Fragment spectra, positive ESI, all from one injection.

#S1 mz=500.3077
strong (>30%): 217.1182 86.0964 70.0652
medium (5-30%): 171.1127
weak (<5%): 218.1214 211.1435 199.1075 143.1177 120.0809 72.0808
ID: Composition C23H42N5O7+; not identified further. Retention time: 180 s.
Assigned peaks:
217.1182 C9H17N2O4+
199.1075 C9H15N2O3+
171.1127 C8H15N2O2+
143.1177 C7H15N2O+
86.0964 C5H12N+
72.0808 C4H10N+
70.0652 C4H8N+

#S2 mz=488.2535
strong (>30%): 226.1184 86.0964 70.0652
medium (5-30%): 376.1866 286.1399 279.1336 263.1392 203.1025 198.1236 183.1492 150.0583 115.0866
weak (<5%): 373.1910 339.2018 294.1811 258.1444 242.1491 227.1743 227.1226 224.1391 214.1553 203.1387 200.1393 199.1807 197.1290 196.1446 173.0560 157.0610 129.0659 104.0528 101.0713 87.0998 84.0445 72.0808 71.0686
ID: Ion C21H38N5O6S+, likely [M+H]+ of C21H37N5O6S; structure open. Class: Polypeptides. Retention time: 180 s.
Ranked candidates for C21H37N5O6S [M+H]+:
CCC(C)C(NC(=O)C(CCC(N)=O)NC(=O)C1CCCN1)C(=O)NC(CCSC)C(=O)O (in silico) (7%)
CSCCC(NC(=O)C(CC(C)C)NC(=O)C(CCC(N)=O)NC(=O)C1CCCN1)C(=O)O (in silico) (6%)
something else (87%)
Assigned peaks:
376.1866 C19H26N3O5+
373.1910 C16H29N4O4S+
286.1399 C12H20N3O5+
279.1336 C14H19N2O4+
263.1392 C14H19N2O3+
226.1184 C10H16N3O3+
203.1025 C8H15N2O4+
199.1807 C11H23N2O+
198.1236 C9H16N3O2+
197.1290 C10H17N2O2+
183.1492 C10H19N2O+
150.0583 C5H12NO2S+
115.0866 C5H11N2O+
86.0964 C5H12N+
70.0652 C4H8N+

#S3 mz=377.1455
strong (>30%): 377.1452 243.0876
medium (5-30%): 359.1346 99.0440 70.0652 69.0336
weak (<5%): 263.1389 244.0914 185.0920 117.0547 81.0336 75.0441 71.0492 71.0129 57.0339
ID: Riboflavin, C17H20N4O6, [M+H]+, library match (level 2). SMILES Cc1cc2nc3c(=O)[nH]c(=O)nc-3n(CC(O)C(O)C(O)CO)c2cc1C. Retention time: 181 s.
Assigned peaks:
377.1452 C17H21N4O6+ precursor
359.1346 C17H19N4O5+ (loss of H2O)
243.0876 C12H11N4O2+ (piece *n1c2nc(=O)[nH]c(=O)c-2nc2cc(C)c(C)cc21)
117.0547 C5H9O3+
99.0440 C5H7O2+
81.0336 C5H5O+
75.0441 C3H7O2+
71.0492 C4H7O+
71.0129 C3H3O2+
69.0336 C4H5O+
57.0339 C3H5O+

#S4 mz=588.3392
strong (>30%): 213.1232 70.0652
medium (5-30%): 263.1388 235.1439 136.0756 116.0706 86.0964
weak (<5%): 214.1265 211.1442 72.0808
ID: Composition C30H46N5O7+; not identified further. Class: Polypeptides. Retention time: 183 s.
Assigned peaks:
263.1388 C14H19N2O3+
235.1439 C13H19N2O2+
213.1232 C10H17N2O3+
136.0756 C8H10NO+
116.0706 C5H10NO2+
86.0964 C5H12N+
70.0652 C4H8N+

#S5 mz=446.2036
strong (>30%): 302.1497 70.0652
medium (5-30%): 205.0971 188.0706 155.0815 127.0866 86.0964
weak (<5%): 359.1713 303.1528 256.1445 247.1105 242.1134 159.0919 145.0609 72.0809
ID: Ion C21H28N5O6+, likely [M+H]+ of C21H27N5O6; structure open. Class: Polypeptides. Retention time: 184 s.
Ranked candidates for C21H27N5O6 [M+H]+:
NC(CO)C(=O)NCC(=O)N1CCCC1C(=O)NC(Cc1c[nH]c2ccccc12)C(=O)O (in silico) (23%)
something else (77%)
Assigned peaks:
302.1497 C16H20N3O3+
256.1445 C15H18N3O+
205.0971 C11H13N2O2+
188.0706 C11H10NO2+
155.0815 C7H11N2O2+
127.0866 C6H11N2O+
86.0964 C5H12N+
70.0652 C4H8N+

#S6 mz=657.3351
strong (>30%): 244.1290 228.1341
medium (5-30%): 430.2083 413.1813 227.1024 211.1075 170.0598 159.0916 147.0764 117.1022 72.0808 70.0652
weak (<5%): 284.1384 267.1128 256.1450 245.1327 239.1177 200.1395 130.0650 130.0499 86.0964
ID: Ion C31H45N8O8+, likely [M+H]+ of C31H44N8O8; structure open. Retention time: 184 s.
Ranked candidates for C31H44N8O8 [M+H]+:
CC(C)C(N)C(=O)NC(CCC(N)=O)C(=O)NC(Cc1c[nH]c2ccccc12)C(=O)N1CCCC1C(=O)NC(CCC(N)=O)C(=O)O (in silico) (21%)
something else (79%)
Assigned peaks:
430.2083 C21H28N5O5+
413.1813 C21H25N4O5+
244.1290 C10H18N3O4+
228.1341 C10H18N3O3+
227.1024 C10H15N2O4+
211.1075 C10H15N2O3+
170.0598 C11H8NO+
159.0916 C10H11N2+
147.0764 C5H11N2O3+
130.0499 C5H8NO3+
117.1022 C5H13N2O+
72.0808 C4H10N+
70.0652 C4H8N+

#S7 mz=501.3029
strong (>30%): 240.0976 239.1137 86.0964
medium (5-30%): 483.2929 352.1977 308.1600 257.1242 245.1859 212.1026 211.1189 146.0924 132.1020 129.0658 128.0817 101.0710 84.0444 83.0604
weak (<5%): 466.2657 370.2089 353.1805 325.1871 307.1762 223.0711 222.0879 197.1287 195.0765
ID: Ion C22H41N6O7+, likely [M+H]+ of C22H40N6O7; structure open. Class: Polypeptides. Retention time: 186 s.
Assigned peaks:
483.2929 C22H39N6O6+ (loss of H2O)
370.2089 C16H28N5O5+
352.1977 C16H26N5O4+
325.1871 C15H25N4O4+
308.1600 C15H22N3O4+
257.1242 C10H17N4O4+
245.1859 C12H25N2O3+
240.0976 C10H14N3O4+
239.1137 C10H15N4O3+
223.0711 C10H11N2O4+
212.1026 C9H14N3O3+
211.1189 C9H15N4O2+
146.0924 C5H12N3O2+
132.1020 C6H14NO2+
129.0658 C5H9N2O2+
128.0817 C5H10N3O+
101.0710 C4H9N2O+
86.0964 C5H12N+
84.0444 C4H6NO+
83.0604 C4H7N2+

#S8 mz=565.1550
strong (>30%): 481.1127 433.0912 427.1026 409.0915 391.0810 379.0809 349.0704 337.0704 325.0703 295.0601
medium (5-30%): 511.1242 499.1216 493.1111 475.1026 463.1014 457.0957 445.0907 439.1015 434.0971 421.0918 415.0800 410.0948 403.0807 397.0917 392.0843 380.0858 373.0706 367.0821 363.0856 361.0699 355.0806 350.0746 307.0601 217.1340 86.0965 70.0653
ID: Not annotated. Retention time: 186 s.

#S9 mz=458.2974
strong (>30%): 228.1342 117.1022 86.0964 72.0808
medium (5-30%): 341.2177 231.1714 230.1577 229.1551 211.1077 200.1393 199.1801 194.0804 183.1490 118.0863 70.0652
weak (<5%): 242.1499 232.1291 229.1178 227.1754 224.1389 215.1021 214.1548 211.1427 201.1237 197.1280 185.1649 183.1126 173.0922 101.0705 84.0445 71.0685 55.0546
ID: Ion C21H40N5O6+, likely [M+H]+ of C21H39N5O6; structure open. Retention time: 187 s.
Assigned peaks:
341.2177 C16H29N4O4+
229.1551 C11H21N2O3+
228.1342 C10H18N3O3+
211.1077 C10H15N2O3+
200.1393 C9H18N3O2+
199.1801 C11H23N2O+
194.0804 C10H12NO3+
183.1490 C10H19N2O+
118.0863 C5H12NO2+
117.1022 C5H13N2O+
86.0964 C5H12N+
72.0808 C4H10N+
70.0652 C4H8N+

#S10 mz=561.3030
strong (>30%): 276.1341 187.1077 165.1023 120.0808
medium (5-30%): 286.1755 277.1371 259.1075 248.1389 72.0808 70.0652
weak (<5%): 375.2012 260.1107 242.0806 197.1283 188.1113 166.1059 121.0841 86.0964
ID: Ion C27H41N6O7+, likely [M+H]+ of C27H40N6O7; structure open. Retention time: 188 s.
Ranked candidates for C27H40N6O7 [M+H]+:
CC(NC(=O)C1CCCN1C(=O)C(NC(=O)C(CCC(N)=O)NC(=O)C(N)Cc1ccccc1)C(C)C)C(=O)O (in silico) (15%)
something else (85%)
Assigned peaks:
286.1755 C13H24N3O4+
276.1341 C14H18N3O3+
259.1075 C14H15N2O3+
248.1389 C13H18N3O2+
242.0806 C14H12NO3+
187.1077 C8H15N2O3+
165.1023 C9H13N2O+
120.0808 C8H10N+
72.0808 C4H10N+
70.0652 C4H8N+

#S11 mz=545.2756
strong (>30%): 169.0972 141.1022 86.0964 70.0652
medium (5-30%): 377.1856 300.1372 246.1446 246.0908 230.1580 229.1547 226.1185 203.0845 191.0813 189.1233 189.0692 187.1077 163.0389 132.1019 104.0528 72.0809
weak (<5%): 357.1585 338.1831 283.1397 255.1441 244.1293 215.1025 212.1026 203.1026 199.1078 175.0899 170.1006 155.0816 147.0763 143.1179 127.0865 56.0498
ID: Ion C23H41N6O7S+, likely [M+H]+ of C23H40N6O7S; structure open. Retention time: 190 s.
Assigned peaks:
377.1856 C15H29N4O5S+
357.1585 C15H25N4O4S+
300.1372 C13H22N3O3S+
283.1397 C12H19N4O4+
246.1446 C10H20N3O4+
229.1547 C11H21N2O3+
226.1185 C10H16N3O3+
203.0845 C8H15N2O2S+
191.0813 C10H11N2O2+
189.1233 C8H17N2O3+
187.1077 C8H15N2O3+
175.0899 C7H15N2OS+
169.0972 C8H13N2O2+
143.1179 C7H15N2O+
141.1022 C7H13N2O+
132.1019 C6H14NO2+
127.0865 C6H11N2O+
104.0528 C4H10NS+
86.0964 C5H12N+
72.0809 C4H10N+
70.0652 C4H8N+

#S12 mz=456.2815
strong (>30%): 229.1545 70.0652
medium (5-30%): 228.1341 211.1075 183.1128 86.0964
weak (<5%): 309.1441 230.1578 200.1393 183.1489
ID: Ion C21H38N5O6+, likely [M+H]+ of C21H37N5O6; structure open. Retention time: 190 s.
Assigned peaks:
309.1441 C15H21N2O5+
229.1545 C11H21N2O3+
228.1341 C10H18N3O3+
211.1075 C10H15N2O3+
183.1128 C9H15N2O2+
86.0964 C5H12N+
70.0652 C4H8N+

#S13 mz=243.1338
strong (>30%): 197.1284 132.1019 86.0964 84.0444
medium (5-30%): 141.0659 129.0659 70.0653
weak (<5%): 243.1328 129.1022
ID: Composition C11H19N2O4+; not identified further. Retention time: 191 s.
Assigned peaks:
243.1328 C11H19N2O4+ precursor
197.1284 C10H17N2O2+ (loss of CH2O2)
141.0659 C6H9N2O2+
132.1019 C6H14NO2+
129.1022 C6H13N2O+
129.0659 C5H9N2O2+
86.0964 C5H12N+
84.0444 C4H6NO+
70.0653 C4H8N+

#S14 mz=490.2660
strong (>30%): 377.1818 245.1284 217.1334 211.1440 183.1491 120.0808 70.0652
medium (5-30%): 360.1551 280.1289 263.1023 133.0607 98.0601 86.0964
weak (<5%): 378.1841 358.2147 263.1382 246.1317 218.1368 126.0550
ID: Ion C24H36N5O6+, likely [M+H]+ of C24H35N5O6; structure open. Retention time: 192 s.
Ranked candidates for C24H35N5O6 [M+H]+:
CC(C)CC(N)C(=O)N1CCCC1C(=O)NC(Cc1ccccc1)C(=O)NC(CC(N)=O)C(=O)O (in silico) (9%)
CCC(C)C(N)C(=O)N1CCCC1C(=O)NC(Cc1ccccc1)C(=O)NC(CC(N)=O)C(=O)O (in silico) (6%)
something else (85%)
Assigned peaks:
377.1818 C18H25N4O5+
360.1551 C18H22N3O5+
280.1289 C13H18N3O4+
263.1382 C14H19N2O3+
263.1023 C13H15N2O4+
245.1284 C14H17N2O2+
217.1334 C13H17N2O+
211.1440 C11H19N2O2+
183.1491 C10H19N2O+
133.0607 C4H9N2O3+
120.0808 C8H10N+
98.0601 C5H8NO+
86.0964 C5H12N+
70.0652 C4H8N+

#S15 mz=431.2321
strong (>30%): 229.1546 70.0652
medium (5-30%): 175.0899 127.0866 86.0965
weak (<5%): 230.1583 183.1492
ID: Ion C19H35N4O5S+, likely [M+H]+ of C19H34N4O5S; structure open. Retention time: 193 s.
Assigned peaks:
229.1546 C11H21N2O3+
175.0899 C7H15N2OS+
127.0866 C6H11N2O+
86.0965 C5H12N+
70.0652 C4H8N+

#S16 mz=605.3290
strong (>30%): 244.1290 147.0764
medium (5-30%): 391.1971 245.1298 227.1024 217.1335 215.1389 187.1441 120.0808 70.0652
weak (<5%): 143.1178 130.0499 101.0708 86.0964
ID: Ion C29H45N6O8+, likely [M+H]+ of C29H44N6O8; structure open. Class: Polypeptides. Retention time: 193 s.
Assigned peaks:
391.1971 C19H27N4O5+
244.1290 C10H18N3O4+
227.1024 C10H15N2O4+
217.1335 C13H17N2O+
215.1389 C10H19N2O3+
187.1441 C9H19N2O2+
147.0764 C5H11N2O3+
120.0808 C8H10N+
70.0652 C4H8N+

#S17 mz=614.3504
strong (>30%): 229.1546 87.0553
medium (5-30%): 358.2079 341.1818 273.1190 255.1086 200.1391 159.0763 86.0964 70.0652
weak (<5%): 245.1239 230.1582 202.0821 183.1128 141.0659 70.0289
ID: Ion C27H48N7O9+, likely [M+H]+ of C27H47N7O9; structure open. Class: Polypeptides. Retention time: 194 s.
Assigned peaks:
341.1818 C15H25N4O5+
273.1190 C10H17N4O5+
255.1086 C10H15N4O4+
229.1546 C11H21N2O3+
200.1391 C9H18N3O2+
159.0763 C6H11N2O3+
87.0553 C3H7N2O+
86.0964 C5H12N+
70.0652 C4H8N+

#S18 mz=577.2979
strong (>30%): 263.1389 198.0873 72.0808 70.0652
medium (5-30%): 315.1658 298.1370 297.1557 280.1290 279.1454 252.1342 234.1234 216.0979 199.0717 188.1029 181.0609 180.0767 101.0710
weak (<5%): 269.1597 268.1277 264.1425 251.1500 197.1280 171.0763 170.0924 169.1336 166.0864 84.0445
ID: Ion C27H41N6O8+, likely [M+H]+ of C27H40N6O8; structure open. Class: Carboxylic acids and derivatives. Retention time: 196 s.
Ranked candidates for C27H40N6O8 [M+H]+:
CC(C)C(NC(=O)C(CO)NC(=O)C(N)CCC(N)=O)C(=O)N1CCCC1C(=O)NC(Cc1ccccc1)C(=O)O (in silico) (18%)
something else (82%)
Assigned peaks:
315.1658 C13H23N4O5+
297.1557 C13H21N4O4+
280.1290 C13H18N3O4+
279.1454 C13H19N4O3+
263.1389 C14H19N2O3+
252.1342 C12H18N3O3+
234.1234 C12H16N3O2+
216.0979 C8H14N3O4+
198.0873 C8H12N3O3+
188.1029 C7H14N3O3+
181.0609 C8H9N2O3+
180.0767 C8H10N3O2+
101.0710 C4H9N2O+
72.0808 C4H10N+
70.0652 C4H8N+

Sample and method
Organism listed for the study: Mammalia
Instrument: Q Exactive
Material: in vitro digested food
Method: LC-MS/MS, Q Exactive, DDA
Extract: 50% methanol
Project: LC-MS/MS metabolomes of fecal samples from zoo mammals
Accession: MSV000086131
